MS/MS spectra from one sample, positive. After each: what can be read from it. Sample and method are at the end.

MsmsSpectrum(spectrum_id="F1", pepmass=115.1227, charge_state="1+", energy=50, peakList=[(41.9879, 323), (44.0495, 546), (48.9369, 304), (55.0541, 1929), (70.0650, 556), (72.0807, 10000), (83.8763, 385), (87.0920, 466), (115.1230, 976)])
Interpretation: Ion C6H15N2+, likely [M+H]+ of C6H14N2; structure open. Retention time: 10.2 min.
Peaks: m/z 115.1230 precursor; m/z 87.0920 C4H11N2+ (C2H4 lost); m/z 72.0807 C4H10N+ (C2H5N lost); m/z 70.0650 C4H8N+ (C2H7N lost); m/z 55.0541 C4H7+ (C2H8N2 lost); m/z 44.0495 C2H6N+ (C4H9N lost)
Ranked candidates for C6H14N2 [M+H]+: 2,4,5-trimethylimidazolidine, CC1NC(C)C(C)N1, p=0.05; 2-methyl-1,3-diazepane, CC1NCCCCN1, p=0.04; N'-ethenylbutane-1,4-diamine, C=CNCCCCN, p=0.04; 2-(aziridin-1-yl)-2-methylpropan-1-amine, CC(C)(CN)N1CC1, p=0.03; none of these, p=0.84

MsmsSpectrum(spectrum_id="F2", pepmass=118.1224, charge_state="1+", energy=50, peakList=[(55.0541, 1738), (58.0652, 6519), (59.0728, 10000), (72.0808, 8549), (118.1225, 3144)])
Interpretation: The ion is C6H16NO+. Retention time: 10.3 min.
Peaks: m/z 118.1225 precursor; m/z 72.0808 C4H10N+ (C2H6O lost); m/z 58.0652 C3H8N+ (C3H8O lost); m/z 55.0541 C4H7+ (C2H9NO lost)
Ranked candidates for C6H16NO [M]+: 2-methylcholine, CC(O)C[N+](C)(C)C, p=0.10; none of these, p=0.90

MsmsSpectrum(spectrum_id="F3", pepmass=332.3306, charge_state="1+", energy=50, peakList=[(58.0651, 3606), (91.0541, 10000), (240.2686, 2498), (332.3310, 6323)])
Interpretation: [M]+ of C23H42N: Benzyl-dimethyl-tetradecylammonium, CCCCCCCCCCCCCC[N+](C)(C)Cc1ccccc1, or an isomer much like it. Retention time: 10.2 min.
Peaks: m/z 332.3310 precursor; m/z 240.2686 C16H34N+ (C7H8 lost); m/z 91.0541 C7H7+; m/z 58.0651 C3H8N+
Ranked candidates for C23H42N [M]+: Benzyl-dimethyl-tetradecylammonium, CCCCCCCCCCCCCC[N+](C)(C)Cc1ccccc1, p=0.97; none of these, p=0.03

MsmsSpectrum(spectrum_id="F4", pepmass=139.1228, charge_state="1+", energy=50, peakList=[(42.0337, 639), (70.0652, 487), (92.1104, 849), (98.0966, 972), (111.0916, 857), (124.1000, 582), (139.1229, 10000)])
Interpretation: The ion is C8H15N2+. Retention time: 10.3 min.
Peaks: m/z 139.1229 precursor; m/z 111.0916 C6H11N2+ (C2H4 lost); m/z 98.0966 C6H12N+ (C2H3N lost); m/z 70.0652 C4H8N+ (C4H7N lost); m/z 42.0337 C2H4N+ (C6H11N lost)

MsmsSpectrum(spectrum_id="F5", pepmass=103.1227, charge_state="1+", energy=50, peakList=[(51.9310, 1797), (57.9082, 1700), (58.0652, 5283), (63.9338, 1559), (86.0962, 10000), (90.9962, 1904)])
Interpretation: Ion C5H15N2+, likely [M+H]+ of C5H14N2; structure open. Retention time: 10.3 min.
Peaks: m/z 86.0962 C5H12N+ (NH3 lost); m/z 58.0652 C3H8N+ (C2H7N lost)
Ranked candidates for C5H14N2 [M+H]+: Dimethylaminopropylamine, CN(C)CCCN, p=0.27; Cadaverine, NCCCCCN, p=0.05; none of these, p=0.68

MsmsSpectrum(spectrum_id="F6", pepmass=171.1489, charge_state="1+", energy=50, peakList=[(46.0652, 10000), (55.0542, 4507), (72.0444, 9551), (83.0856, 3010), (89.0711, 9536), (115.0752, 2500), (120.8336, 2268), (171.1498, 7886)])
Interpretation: C9H18N2O, seen as [M+H]+; assigned to 3-Cyclohexyl-1,1-dimethylurea, CN(C)C(=O)NC1CCCCC1. Retention time: 10.3 min.
Peaks: m/z 171.1498 precursor; m/z 89.0711 C3H9N2O+ (C6H10 lost); m/z 83.0856 C6H11+ (piece *C1CCCCC1); m/z 72.0444 C3H6NO+ (C6H13N lost); m/z 55.0542 C4H7+; m/z 46.0652 C2H8N+
Ranked candidates for C9H18N2O [M+H]+: 3-Cyclohexyl-1,1-dimethylurea, CN(C)C(=O)NC1CCCCC1, p=0.92; none of these, p=0.08

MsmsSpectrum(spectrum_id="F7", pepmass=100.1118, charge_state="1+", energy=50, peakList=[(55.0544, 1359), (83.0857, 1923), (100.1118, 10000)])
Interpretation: The ion is C6H14N+. Retention time: 10.2 min.
Peaks: m/z 100.1118 precursor; m/z 83.0857 C6H11+ (NH3 lost); m/z 55.0544 C4H7+ (C2H7N lost)

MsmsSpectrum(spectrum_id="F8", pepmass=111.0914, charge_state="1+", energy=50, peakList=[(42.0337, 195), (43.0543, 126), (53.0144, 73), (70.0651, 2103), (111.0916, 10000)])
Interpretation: The ion is C6H11N2+. Retention time: 10.3 min.
Peaks: m/z 111.0916 precursor; m/z 70.0651 C4H8N+ (C2H3N lost); m/z 43.0543 C3H7+ (C3H4N2 lost); m/z 42.0337 C2H4N+ (C4H7N lost)

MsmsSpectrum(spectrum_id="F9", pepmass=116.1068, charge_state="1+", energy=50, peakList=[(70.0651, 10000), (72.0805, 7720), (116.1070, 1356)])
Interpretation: The ion is C6H14NO+. Retention time: 10.2 min.
Peaks: m/z 116.1070 precursor; m/z 72.0805 C4H10N+ (C2H4O lost); m/z 70.0651 C4H8N+ (C2H6O lost)

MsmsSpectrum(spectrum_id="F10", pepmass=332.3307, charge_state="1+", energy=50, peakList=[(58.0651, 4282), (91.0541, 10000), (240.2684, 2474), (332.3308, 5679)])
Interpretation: The ion is C23H42N+. Retention time: 10.3 min.
Peaks: m/z 332.3308 precursor; m/z 240.2684 C16H34N+ (C7H8 lost); m/z 91.0541 C7H7+; m/z 58.0651 C3H8N+

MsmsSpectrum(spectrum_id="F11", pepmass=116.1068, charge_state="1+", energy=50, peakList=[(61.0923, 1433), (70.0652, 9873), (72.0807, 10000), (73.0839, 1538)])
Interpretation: The ion is C6H14NO+. Retention time: 10.3 min.
Peaks: m/z 72.0807 C4H10N+ (C2H4O lost); m/z 70.0652 C4H8N+ (C2H6O lost)

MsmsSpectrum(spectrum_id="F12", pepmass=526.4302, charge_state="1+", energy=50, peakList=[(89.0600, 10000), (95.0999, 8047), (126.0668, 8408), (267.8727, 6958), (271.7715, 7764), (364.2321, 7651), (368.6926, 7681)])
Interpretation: Unknown. Retention time: 10.3 min.

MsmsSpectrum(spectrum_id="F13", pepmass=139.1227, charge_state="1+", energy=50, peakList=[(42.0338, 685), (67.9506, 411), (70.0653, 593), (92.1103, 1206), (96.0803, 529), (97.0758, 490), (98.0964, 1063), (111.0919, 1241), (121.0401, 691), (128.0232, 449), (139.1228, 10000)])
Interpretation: The ion is C8H15N2+. Retention time: 10.2 min.
Peaks: m/z 139.1228 precursor; m/z 111.0919 C6H11N2+ (C2H4 lost); m/z 98.0964 C6H12N+ (C2H3N lost); m/z 97.0758 C5H9N2+ (C3H6 lost); m/z 96.0803 C6H10N+ (C2H5N lost); m/z 70.0653 C4H8N+ (C4H7N lost); m/z 42.0338 C2H4N+ (C6H11N lost)

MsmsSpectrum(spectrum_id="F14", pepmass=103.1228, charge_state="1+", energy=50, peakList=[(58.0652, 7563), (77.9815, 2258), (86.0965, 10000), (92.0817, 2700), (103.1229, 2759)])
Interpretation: Ion C5H15N2+, likely [M+H]+ of C5H14N2; structure open. Retention time: 10.2 min.
Peaks: m/z 103.1229 precursor; m/z 86.0965 C5H12N+ (NH3 lost); m/z 58.0652 C3H8N+ (C2H7N lost)
Ranked candidates for C5H14N2 [M+H]+: Dimethylaminopropylamine, CN(C)CCCN, p=0.25; Cadaverine, NCCCCCN, p=0.04; none of these, p=0.71

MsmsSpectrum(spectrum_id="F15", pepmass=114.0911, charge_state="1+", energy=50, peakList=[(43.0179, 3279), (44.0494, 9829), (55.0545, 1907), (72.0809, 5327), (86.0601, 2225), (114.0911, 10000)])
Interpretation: The ion is C6H12NO+. Retention time: 10.2 min.
Peaks: m/z 114.0911 precursor; m/z 86.0601 C4H8NO+ (C2H4 lost); m/z 72.0809 C4H10N+ (C2H2O lost); m/z 55.0545 C4H7+ (C2H5NO lost); m/z 44.0494 C2H6N+ (C4H6O lost); m/z 43.0179 C2H3O+ (C4H9N lost)

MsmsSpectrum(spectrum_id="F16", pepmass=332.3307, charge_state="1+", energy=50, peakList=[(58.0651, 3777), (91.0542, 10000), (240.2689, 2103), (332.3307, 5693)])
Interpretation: The ion is C23H42N+. Retention time: 10.2 min.
Peaks: m/z 332.3307 precursor; m/z 240.2689 C16H34N+ (C7H8 lost); m/z 91.0542 C7H7+; m/z 58.0651 C3H8N+

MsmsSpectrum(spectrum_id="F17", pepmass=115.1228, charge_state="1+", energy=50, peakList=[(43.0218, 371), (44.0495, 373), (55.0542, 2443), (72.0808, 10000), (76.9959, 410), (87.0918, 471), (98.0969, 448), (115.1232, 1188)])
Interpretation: Ion C6H15N2+, likely [M+H]+ of C6H14N2; structure open. Retention time: 10.3 min.
Peaks: m/z 115.1232 precursor; m/z 98.0969 C6H12N+ (NH3 lost); m/z 87.0918 C4H11N2+ (C2H4 lost); m/z 72.0808 C4H10N+ (C2H5N lost); m/z 55.0542 C4H7+ (C2H8N2 lost)
Ranked candidates for C6H14N2 [M+H]+: 2,4,5-trimethylimidazolidine, CC1NC(C)C(C)N1, p=0.05; 2-methyl-1,3-diazepane, CC1NCCCCN1, p=0.04; N'-ethenylbutane-1,4-diamine, C=CNCCCCN, p=0.04; 2-(aziridin-1-yl)-2-methylpropan-1-amine, CC(C)(CN)N1CC1, p=0.03; none of these, p=0.84

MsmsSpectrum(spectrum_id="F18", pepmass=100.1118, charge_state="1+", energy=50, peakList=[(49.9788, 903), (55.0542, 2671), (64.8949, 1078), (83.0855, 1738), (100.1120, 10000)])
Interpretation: The ion is C6H14N+. Retention time: 10.3 min.
Peaks: m/z 100.1120 precursor; m/z 83.0855 C6H11+ (NH3 lost); m/z 55.0542 C4H7+ (C2H7N lost)

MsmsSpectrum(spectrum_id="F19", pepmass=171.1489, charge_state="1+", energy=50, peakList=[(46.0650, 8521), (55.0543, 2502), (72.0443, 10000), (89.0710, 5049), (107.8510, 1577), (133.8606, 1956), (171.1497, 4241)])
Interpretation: C9H18N2O, seen as [M+H]+; assigned to 3-Cyclohexyl-1,1-dimethylurea, CN(C)C(=O)NC1CCCCC1. Likely class: Organic carbonic acids and derivatives. Retention time: 10.2 min.
Peaks: m/z 171.1497 precursor; m/z 89.0710 C3H9N2O+ (C6H10 lost); m/z 72.0443 C3H6NO+ (C6H13N lost); m/z 55.0543 C4H7+; m/z 46.0650 C2H8N+
Ranked candidates for C9H18N2O [M+H]+: 3-Cyclohexyl-1,1-dimethylurea, CN(C)C(=O)NC1CCCCC1, p=0.91; none of these, p=0.09

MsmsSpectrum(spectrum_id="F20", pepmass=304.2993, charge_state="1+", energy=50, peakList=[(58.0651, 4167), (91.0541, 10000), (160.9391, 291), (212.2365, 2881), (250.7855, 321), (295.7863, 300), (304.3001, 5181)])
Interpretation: The ion is C21H38N+. Retention time: 10.2 min.
Peaks: m/z 304.3001 precursor; m/z 212.2365 C14H30N+ (C7H8 lost); m/z 91.0541 C7H7+; m/z 58.0651 C3H8N+

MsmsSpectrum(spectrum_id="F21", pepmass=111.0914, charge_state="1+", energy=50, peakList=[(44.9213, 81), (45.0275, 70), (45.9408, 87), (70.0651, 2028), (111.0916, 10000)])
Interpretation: The ion is C6H11N2+. Retention time: 10.2 min.
Peaks: m/z 111.0916 precursor; m/z 70.0651 C4H8N+ (C2H3N lost)

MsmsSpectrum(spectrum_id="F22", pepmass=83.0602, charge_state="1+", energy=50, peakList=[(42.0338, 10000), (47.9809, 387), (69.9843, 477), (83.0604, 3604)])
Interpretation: The ion is C4H7N2+. Retention time: 10.3 min.
Peaks: m/z 83.0604 precursor; m/z 42.0338 C2H4N+ (C2H3N lost)

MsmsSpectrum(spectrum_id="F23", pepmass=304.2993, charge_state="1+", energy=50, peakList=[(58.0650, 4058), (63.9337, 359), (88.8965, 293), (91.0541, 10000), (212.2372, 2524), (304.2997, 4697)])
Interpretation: [M]+ of C21H38N: Benzododecinium, CCCCCCCCCCCC[N+](C)(C)Cc1ccccc1, or an isomer much like it. Retention time: 10.3 min.
Peaks: m/z 304.2997 precursor; m/z 212.2372 C14H30N+ (C7H8 lost); m/z 91.0541 C7H7+; m/z 58.0650 C3H8N+
Ranked candidates for C21H38N [M]+: Benzododecinium, CCCCCCCCCCCC[N+](C)(C)Cc1ccccc1, p=0.97; none of these, p=0.03

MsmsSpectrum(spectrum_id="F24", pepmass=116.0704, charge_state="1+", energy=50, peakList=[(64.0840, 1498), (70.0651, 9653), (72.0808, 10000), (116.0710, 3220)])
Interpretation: The ion is C5H10NO2+. Retention time: 10.2 min.
Peaks: m/z 116.0710 precursor; m/z 72.0808 C4H10N+ (CO2 lost); m/z 70.0651 C4H8N+ (CH2O2 lost)
Ranked candidates for C5H9NO2 [M+H]+: 3-amino-4,4-dimethyloxetan-2-one, CC1(C)OC(=O)C1N, p=0.08; Proline, O=C(O)C1CCCN1, p=0.04; none of these, p=0.88

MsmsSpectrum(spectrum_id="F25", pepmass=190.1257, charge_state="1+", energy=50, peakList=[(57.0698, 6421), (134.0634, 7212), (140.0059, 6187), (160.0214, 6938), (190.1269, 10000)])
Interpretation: The ion is C9H20NOS+. Retention time: 10.3 min.
Peaks: m/z 190.1269 precursor; m/z 134.0634 C5H12NOS+ (C4H8 lost); m/z 57.0698 C4H9+

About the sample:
Mass spectrometer: Thermo Orbitrap Exploris 240
Run type: blank
Data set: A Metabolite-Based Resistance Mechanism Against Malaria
